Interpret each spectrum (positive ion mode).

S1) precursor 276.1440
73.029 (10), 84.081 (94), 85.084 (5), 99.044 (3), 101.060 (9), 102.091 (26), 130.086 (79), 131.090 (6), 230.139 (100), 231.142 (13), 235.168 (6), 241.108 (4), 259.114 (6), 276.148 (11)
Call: Likely formula C12H21NO6 ([M+H]+, ion C12H22NO6+). Likely class: Carboxylic acids and derivatives. tR 1.4 min.
Fragment ions: 276.148: C12H22NO6+ precursor | 230.139: C11H20NO4+ loss of CH2O2 | 130.086: C6H12NO2+ | 102.091: C5H12NO+ | 101.060: C5H9O2+ | 84.081: C5H10N+ | 73.029: C3H5O2+

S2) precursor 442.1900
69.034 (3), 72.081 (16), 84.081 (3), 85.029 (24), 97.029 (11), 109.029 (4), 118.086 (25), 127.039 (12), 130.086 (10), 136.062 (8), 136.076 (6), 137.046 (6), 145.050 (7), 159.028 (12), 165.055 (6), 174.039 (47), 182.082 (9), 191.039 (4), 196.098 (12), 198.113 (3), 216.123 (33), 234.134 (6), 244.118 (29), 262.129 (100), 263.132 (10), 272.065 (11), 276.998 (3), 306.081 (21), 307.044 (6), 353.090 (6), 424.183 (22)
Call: Likely formula C17H31NO12 ([M+H]+, ion C17H32NO12+). tR 0.4 min.
Fragment ions: 424.183: C17H30NO11+ loss of H2O | 262.129: C11H20NO6+ | 244.118: C11H18NO5+ | 234.134: C10H20NO5+ | 216.123: C10H18NO4+ | 196.098: C10H14NO3+ | 182.082: C9H12NO3+ | 165.055: C9H9O3+ | 159.028: C6H7O5+ | 145.050: C6H9O4+ | 136.076: C8H10NO+ | 130.086: C6H12NO2+ | 127.039: C6H7O3+ | 118.086: C5H12NO2+ | 97.029: C5H5O2+ | 85.029: C4H5O2+ | 72.081: C4H10N+

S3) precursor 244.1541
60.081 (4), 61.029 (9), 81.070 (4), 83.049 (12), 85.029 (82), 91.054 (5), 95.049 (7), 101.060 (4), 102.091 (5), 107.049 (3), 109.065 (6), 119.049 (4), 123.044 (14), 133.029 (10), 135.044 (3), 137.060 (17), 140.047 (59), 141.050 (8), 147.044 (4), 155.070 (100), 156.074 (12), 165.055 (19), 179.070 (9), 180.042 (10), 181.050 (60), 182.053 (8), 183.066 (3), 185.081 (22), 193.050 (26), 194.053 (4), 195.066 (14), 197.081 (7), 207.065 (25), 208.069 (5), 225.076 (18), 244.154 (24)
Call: Lipid: CAR 5:1 (C12H21NO4, [M+H]+). tR 1.4 min.
Fragment ions: 244.154: C12H22NO4+ precursor | 185.081: C9H13O4+ loss of C3H9N | 155.070: C8H11O3+ loss of C4H11NO | 140.047: C7H8O3+• | 133.029: C8H5O2+ | 123.044: C7H7O2+ | 109.065: C7H9O+ | 102.091: C5H12NO+ | 101.060: C5H9O2+ | 95.049: C6H7O+ | 91.054: C7H7+ | 85.029: C4H5O2+ | 83.049: C5H7O+ | 61.029: C2H5O2+

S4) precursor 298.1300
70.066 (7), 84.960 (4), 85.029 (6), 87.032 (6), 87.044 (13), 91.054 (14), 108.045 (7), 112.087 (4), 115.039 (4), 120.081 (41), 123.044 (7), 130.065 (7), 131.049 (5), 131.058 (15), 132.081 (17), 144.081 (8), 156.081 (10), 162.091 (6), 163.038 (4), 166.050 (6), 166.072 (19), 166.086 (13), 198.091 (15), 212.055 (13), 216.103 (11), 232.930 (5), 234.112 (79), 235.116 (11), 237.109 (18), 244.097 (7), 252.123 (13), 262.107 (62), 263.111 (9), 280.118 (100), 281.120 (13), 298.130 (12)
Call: Likely formula C14H19NO6 ([M+H]+, ion C14H20NO6+). Likely class: Carboxylic acids and derivatives. tR 0.6 min.
Structure candidates for C14H19NO6 [M+H]+, most likely first: O=C(O)C(Cc1ccccc1)NCC1(O)OCC(O)C1O 0.24 | O=C(O)C(Cc1ccccc1)NCC(=O)C(O)C(O)CO 0.19 | something else 0.57
Fragment ions: 298.130: C14H20NO6+ precursor | 280.118: C14H18NO5+ loss of H2O | 262.107: C14H16NO4+ loss of 2 H2O | 252.123: C13H18NO4+ loss of CH2O2 | 244.097: C14H14NO3+ loss of 3 H2O | 234.112: C13H16NO3+ loss of CH2O2 + H2O | 216.103: C13H14NO2+ loss of CH6O4 | 212.055: C9H10NO5+ loss of C5H10O | 198.091: C13H12NO+ | 166.086: C9H12NO2+ | 166.050: C8H8NO3+ | 162.091: C10H12NO+ | 156.081: C11H10N+ | 144.081: C10H10N+ | 132.081: C9H10N+ | 131.049: C9H7O+ | 130.065: C9H8N+ | 123.044: C7H7O2+ | 120.081: C8H10N+ | 108.045: C6H6NO+ | 91.054: C7H7+ | 87.044: C4H7O2+ | 85.029: C4H5O2+ | 70.066: C4H8N+

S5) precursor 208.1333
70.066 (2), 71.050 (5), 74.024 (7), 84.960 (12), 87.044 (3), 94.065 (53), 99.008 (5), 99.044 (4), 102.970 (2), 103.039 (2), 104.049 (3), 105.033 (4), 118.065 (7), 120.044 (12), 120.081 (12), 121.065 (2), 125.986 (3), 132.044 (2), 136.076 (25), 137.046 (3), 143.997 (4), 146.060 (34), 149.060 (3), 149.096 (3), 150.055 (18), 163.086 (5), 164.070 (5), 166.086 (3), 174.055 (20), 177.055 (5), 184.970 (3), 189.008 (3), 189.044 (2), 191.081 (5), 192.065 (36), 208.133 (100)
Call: Ion formula C12H18NO2+; adduct and structure open. tR 0.5 min.
Fragment ions: 208.133: C12H18NO2+ precursor | 166.086: C9H12NO2+ loss of C3H6 | 164.070: C9H10NO2+ loss of C3H8 | 150.055: C8H8NO2+ loss of C4H10 | 149.096: C10H13O+ loss of C2H5NO | 149.060: C9H9O2+ loss of C3H9N | 146.060: C9H8NO+ loss of C3H10O | 136.076: C8H10NO+ loss of C4H8O | 120.081: C8H10N+ loss of C4H8O2 | 120.044: C7H6NO+ loss of C5H12O | 118.065: C8H8N+ loss of C4H10O2 | 105.033: C7H5O+ | 104.049: C7H6N+ | 99.044: C5H7O2+ | 94.065: C6H8N+ | 87.044: C4H7O2+ | 74.024: C2H4NO2+ | 71.050: C4H7O+ | 70.066: C4H8N+

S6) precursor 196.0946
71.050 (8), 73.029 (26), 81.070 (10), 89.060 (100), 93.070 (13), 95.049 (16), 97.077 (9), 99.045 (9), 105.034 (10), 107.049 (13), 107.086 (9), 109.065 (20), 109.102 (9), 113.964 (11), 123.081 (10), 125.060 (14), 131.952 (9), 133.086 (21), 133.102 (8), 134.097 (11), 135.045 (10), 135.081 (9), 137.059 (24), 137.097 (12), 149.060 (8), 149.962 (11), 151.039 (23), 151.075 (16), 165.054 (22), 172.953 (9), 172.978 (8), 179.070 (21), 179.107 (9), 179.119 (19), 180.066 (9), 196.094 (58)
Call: Ion formula C8H15NNaO3+; adduct and structure open. Another ion of the same compound would help confirm this. tR 1.0 min.
Fragment ions: 196.094: C8H15NNaO3+ precursor | 137.059: C8H9O2+ loss of H6NNaO | 133.086: C6H13O3+ loss of C2H2NNa | 125.060: C7H9O2+ loss of CH6NNaO | 123.081: C8H11O+ loss of H4NNaO2 | 109.102: C8H13+ loss of H2NNaO3 | 109.065: C7H9O+ loss of CH6NNaO2 | 107.086: C8H11+ loss of H4NNaO3 | 107.049: C7H7O+ loss of CH8NNaO2 | 105.034: C7H5O+ loss of CH10NNaO2 | 99.045: C5H7O2+ loss of C3H8NNaO | 95.049: C6H7O+ | 93.070: C7H9+ | 89.060: C4H9O2+ | 81.070: C6H9+ | 73.029: C3H5O2+ | 71.050: C4H7O+

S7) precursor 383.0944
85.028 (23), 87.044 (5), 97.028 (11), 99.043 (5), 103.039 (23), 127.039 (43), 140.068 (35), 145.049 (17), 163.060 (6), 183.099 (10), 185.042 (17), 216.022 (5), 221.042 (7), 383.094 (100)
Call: Likely formula C15H20O10 ([M+Na]+, ion C15H20NaO10+). tR 1.0 min.
Structure candidates for C15H20O10 [M+Na]+, most likely first: Glucosyringic acid, COc1cc(C(=O)O)cc(OC)c1OC1OC(CO)C(O)C(O)C1O 0.06 | Benzoic acid + 1O, 2MeO, O-Hex, COc1cc(C(=O)OC2OC(CO)C(O)C(O)C2O)cc(OC)c1O 0.04 | something else 0.90
Fragment ions: 383.094: C15H20NaO10+ precursor | 221.042: C9H10NaO5+ | 185.042: C6H10NaO5+ | 183.099: C8H16NaO3+ | 163.060: C6H11O5+ | 145.049: C6H9O4+ | 127.039: C6H7O3+ | 103.039: C4H7O3+ | 99.043: C5H7O2+ | 97.028: C5H5O2+ | 87.044: C4H7O2+ | 85.028: C4H5O2+

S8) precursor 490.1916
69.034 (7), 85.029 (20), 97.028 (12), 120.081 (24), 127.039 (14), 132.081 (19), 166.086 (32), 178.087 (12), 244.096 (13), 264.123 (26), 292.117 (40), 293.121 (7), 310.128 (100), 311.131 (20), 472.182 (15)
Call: Likely formula C21H31NO12 ([M+H]+, ion C21H32NO12+). Likely class: Carboxylic acids and derivatives. tR 0.5 min.
Structure candidates for C21H31NO12 [M+H]+, most likely first: O=C(O)C(Cc1ccccc1)NCC1(O)OCC(O)C(OC2OC(CO)C(O)C(O)C2O)C1O 0.24 | O=C(O)C(Cc1ccccc1)NCC1(O)OC(CO)C(OC2OC(CO)C(O)C(O)C2O)C1O (in silico) 0.06 | something else 0.70
Fragment ions: 472.182: C21H30NO11+ loss of H2O | 310.128: C15H20NO6+ | 292.117: C15H18NO5+ | 264.123: C14H18NO4+ | 244.096: C14H14NO3+ | 178.087: C10H12NO2+ | 166.086: C9H12NO2+ | 132.081: C9H10N+ | 127.039: C6H7O3+ | 120.081: C8H10N+ | 97.028: C5H5O2+ | 85.029: C4H5O2+ | 69.034: C4H5O+

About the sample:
Organism or sample type: Homo sapiens
Acquired on: Q Exactive
Study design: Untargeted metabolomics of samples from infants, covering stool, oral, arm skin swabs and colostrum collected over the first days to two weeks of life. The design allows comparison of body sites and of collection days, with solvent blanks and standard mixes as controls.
This injection: method: C18 reverse phase, positive ESI, Q Exactive; extract: ethanol-water (9:1); material: oral cavity swab; time: day 2
Accession: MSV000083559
